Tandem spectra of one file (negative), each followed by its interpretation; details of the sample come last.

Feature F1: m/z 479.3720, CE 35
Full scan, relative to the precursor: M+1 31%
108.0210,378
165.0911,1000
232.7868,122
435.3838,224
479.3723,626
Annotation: Likely formula C29H52O5 ([M-H]-, ion C29H51O5-). It comes off at 5.6 min.
Annotated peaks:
165.0911: C10H13O2-
435.3838: C28H51O3- (CO2 lost)
479.3723: C29H51O5- (precursor)

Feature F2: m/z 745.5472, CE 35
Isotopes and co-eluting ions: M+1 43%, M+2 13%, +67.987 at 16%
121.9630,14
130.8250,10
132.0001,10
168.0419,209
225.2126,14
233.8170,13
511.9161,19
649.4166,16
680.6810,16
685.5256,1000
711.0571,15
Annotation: SM 34:2;O2, C39H77N2O6P, [M+HCOO]-; sphingomyelin by its class-specific fragments. It comes off at 5.6 min.
Annotated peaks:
168.0419: C4H11NO4P-
685.5256: C38H74N2O6P- (C2H4O2 lost)

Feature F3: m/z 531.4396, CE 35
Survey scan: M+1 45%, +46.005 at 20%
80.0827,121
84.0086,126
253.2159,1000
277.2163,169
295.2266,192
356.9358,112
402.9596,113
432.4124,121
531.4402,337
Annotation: FAHFA 18:2/16:1, CCCCCC=CCC=CCCCCCCCC(=O)OC(C=CCCCCCC)CCCCCCC(=O)O or a close isomer (C34H60O4, [M-H]-). Likely class: Fatty Acyls. It comes off at 5.6 min.
Annotated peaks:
253.2159: C16H29O2-
277.2163: C18H29O2-
295.2266: C18H31O3-
531.4402: C34H59O4- (precursor)

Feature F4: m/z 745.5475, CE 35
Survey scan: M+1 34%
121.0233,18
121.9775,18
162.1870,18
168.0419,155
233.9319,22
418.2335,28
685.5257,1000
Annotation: sphingomyelin; SM 34:2;O2; C39H77N2O6P; [M+HCOO]-. It comes off at 5.6 min.
Annotated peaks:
168.0419: C4H11NO4P-
685.5257: C38H74N2O6P- (C2H4O2 lost)

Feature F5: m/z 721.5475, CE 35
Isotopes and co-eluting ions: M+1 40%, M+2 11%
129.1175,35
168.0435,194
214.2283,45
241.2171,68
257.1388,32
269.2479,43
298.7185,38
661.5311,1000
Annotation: Level 3: SM 32:0;O2 | C37H77N2O6P | [M+HCOO]-. It comes off at 5.7 min.
Annotated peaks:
241.2171: C15H29O2-
269.2479: C17H33O2-

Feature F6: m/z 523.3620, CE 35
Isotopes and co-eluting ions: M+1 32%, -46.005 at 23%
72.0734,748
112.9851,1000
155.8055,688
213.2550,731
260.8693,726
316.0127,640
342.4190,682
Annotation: Not annotated. It comes off at 5.7 min.

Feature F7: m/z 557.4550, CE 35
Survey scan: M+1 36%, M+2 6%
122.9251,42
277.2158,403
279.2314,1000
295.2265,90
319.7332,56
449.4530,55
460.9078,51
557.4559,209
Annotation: Ion formula C36H61O4-; adduct and structure open. It comes off at 5.7 min.
Annotated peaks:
277.2158: C18H29O2-
279.2314: C18H31O2-
295.2265: C18H31O3-
557.4559: C36H61O4- (precursor)

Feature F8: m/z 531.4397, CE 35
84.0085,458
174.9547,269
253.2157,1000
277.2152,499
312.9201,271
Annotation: Ion formula C34H59O4-; adduct and structure open. It comes off at 5.8 min.
Annotated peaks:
253.2157: C16H29O2-
277.2152: C18H29O2-

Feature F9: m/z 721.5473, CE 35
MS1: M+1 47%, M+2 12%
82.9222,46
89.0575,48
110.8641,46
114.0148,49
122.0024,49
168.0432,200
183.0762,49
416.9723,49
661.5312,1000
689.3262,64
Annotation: [M+HCOO]- of SM 32:0;O2, C37H77N2O6P (rule-based lipid annotation). It comes off at 5.8 min.
Annotated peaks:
183.0762: C8H11N2O3-

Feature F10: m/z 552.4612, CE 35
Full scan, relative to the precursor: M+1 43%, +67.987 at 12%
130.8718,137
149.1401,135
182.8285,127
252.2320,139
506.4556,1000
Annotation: Ion formula C33H62NO5-; adduct and structure open. It comes off at 5.8 min.
Annotated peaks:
252.2320: C16H30NO-
506.4556: C32H60NO3- (CH2O2 lost)

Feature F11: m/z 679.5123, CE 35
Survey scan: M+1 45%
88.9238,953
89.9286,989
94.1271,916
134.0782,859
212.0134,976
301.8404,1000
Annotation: Not annotated. It comes off at 5.9 min.

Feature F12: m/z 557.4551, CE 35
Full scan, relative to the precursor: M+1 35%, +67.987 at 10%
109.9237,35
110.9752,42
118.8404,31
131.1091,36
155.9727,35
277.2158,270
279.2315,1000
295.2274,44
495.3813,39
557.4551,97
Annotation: Ion formula C36H61O4-; adduct and structure open. It comes off at 5.9 min.
Annotated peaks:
277.2158: C18H29O2-
279.2315: C18H31O2-
295.2274: C18H31O3-
557.4551: C36H61O4- (precursor)

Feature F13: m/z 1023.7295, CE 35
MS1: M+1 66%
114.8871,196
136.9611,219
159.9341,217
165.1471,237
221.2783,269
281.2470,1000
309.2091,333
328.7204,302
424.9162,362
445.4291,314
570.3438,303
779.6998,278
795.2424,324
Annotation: No annotation. It comes off at 5.9 min.

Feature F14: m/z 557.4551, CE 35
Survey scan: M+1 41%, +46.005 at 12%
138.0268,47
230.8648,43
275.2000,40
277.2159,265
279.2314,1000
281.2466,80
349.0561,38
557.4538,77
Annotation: Ion formula C36H61O4-; adduct and structure open. It comes off at 5.9 min.
Annotated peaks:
275.2000: C18H27O2-
277.2159: C18H29O2-
279.2314: C18H31O2-
281.2466: C18H33O2-
557.4538: C36H61O4- (precursor)

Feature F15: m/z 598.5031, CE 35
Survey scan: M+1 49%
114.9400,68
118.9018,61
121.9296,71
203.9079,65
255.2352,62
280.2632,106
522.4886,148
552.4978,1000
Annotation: Ion formula C35H68NO6-; adduct and structure open. It comes off at 6.1 min.
Annotated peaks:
280.2632: C18H34NO-
522.4886: C33H64NO3- (C2H4O3 lost)
552.4978: C34H66NO4- (CH2O2 lost)

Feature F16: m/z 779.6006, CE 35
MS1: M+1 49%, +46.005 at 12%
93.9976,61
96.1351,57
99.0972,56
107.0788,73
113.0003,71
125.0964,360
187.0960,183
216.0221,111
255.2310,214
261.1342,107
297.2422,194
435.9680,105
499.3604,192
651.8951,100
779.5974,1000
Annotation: Likely formula C46H84O9 ([M-H]-, ion C46H83O9-). It comes off at 6.1 min.
Annotated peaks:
125.0964: C8H13O-
187.0960: C9H15O4-
255.2310: C16H31O2-
261.1342: C12H21O6-
297.2422: C18H33O3-
499.3604: C28H51O7-
779.5974: C46H83O9- (precursor)

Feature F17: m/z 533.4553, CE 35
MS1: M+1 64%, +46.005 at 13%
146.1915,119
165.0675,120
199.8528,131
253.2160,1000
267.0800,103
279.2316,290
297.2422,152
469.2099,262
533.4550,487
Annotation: Ion formula C34H61O4-; adduct and structure open. Likely class: Fatty Acyls. It comes off at 6.2 min.
Annotated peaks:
253.2160: C16H29O2-
279.2316: C18H31O2-
297.2422: C18H33O3-
533.4550: C34H61O4- (precursor)

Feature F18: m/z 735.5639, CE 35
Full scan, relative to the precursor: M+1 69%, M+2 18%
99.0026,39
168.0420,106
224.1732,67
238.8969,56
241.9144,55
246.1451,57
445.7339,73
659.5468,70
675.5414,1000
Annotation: Fragments are those of a sphingomyelin. Mass fits SM 33:0;O2, C38H79N2O6P, as [M+HCOO]-. It comes off at 6.3 min.
Annotated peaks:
168.0420: C4H11NO4P-
675.5414: C37H76N2O6P- (C2H4O2 lost)

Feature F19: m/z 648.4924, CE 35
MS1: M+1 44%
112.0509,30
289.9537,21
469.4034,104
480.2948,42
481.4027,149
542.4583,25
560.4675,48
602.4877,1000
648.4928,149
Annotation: Ion formula C37H66N3O6-; adduct and structure open. It comes off at 6.3 min.
Annotated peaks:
602.4877: C36H64N3O4- (CH2O2 lost)
648.4928: C37H66N3O6- (precursor)

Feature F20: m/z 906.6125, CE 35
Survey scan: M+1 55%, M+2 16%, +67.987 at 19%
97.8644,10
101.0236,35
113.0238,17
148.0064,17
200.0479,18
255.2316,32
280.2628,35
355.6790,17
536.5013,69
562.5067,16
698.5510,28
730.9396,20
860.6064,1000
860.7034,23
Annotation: Ion formula C47H88NO15-; adduct and structure open. It comes off at 6.3 min.
Annotated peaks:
536.5013: C34H66NO3-
860.6064: C46H86NO13- (CH2O2 lost)

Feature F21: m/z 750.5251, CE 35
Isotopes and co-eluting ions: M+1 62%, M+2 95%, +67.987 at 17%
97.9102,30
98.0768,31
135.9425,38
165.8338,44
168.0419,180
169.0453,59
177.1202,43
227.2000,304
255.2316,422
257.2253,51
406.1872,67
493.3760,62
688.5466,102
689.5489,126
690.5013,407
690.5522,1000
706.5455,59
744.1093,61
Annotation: Fragments are those of a phosphatidylcholine. Mass fits PC 14:0_16:0, C38H76NO8P, as [M+HCOO]-. It comes off at 6.4 min.
Annotated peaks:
168.0419: C4H11NO4P-
227.2000: C14H27O2-
255.2316: C16H31O2-
257.2253: C19H29-
690.5013: C37H73NO8P- (C2H4O2 lost)

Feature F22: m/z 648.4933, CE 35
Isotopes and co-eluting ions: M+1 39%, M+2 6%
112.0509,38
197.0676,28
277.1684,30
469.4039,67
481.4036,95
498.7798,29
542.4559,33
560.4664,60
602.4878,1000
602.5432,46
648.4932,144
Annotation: Ion formula C37H66N3O6-; adduct and structure open. It comes off at 6.4 min.
Annotated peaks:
469.4039: C32H53O2- (C5H13N3O4 lost)
602.4878: C36H64N3O4- (CH2O2 lost)
648.4932: C37H66N3O6- (precursor)

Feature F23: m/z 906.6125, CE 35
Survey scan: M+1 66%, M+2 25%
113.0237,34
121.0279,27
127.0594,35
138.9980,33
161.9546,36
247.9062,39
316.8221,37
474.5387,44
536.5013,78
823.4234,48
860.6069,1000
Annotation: Ion formula C47H88NO15-; adduct and structure open. Likely class: Sphingolipids. It comes off at 6.4 min.
Annotated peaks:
536.5013: C34H66NO3-
860.6069: C46H86NO13- (CH2O2 lost)

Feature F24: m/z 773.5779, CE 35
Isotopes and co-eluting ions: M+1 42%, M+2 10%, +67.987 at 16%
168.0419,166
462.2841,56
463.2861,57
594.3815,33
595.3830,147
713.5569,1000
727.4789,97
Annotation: [M+HCOO]- of SM 36:2;O2, C41H81N2O6P (rule-based lipid annotation). It comes off at 6.5 min.
Annotated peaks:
168.0419: C4H11NO4P-
713.5569: C40H78N2O6P- (C2H4O2 lost)

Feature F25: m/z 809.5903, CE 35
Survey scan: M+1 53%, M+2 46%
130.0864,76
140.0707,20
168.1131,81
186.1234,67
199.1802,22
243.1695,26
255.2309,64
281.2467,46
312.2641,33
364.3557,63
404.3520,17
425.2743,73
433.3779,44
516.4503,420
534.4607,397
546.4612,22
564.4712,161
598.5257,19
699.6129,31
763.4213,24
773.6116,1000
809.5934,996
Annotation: Unassigned. It comes off at 6.5 min.

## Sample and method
Mass spectrometer: Obitrap ID-X Tribrid
Study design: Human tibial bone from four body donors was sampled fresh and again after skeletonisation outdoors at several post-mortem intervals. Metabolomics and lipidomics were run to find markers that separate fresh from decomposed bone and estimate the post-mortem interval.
Method: HILIC, negative ESI, metabolomics
Run type: pooled QC
Sample metadata: material: Bone
Dataset: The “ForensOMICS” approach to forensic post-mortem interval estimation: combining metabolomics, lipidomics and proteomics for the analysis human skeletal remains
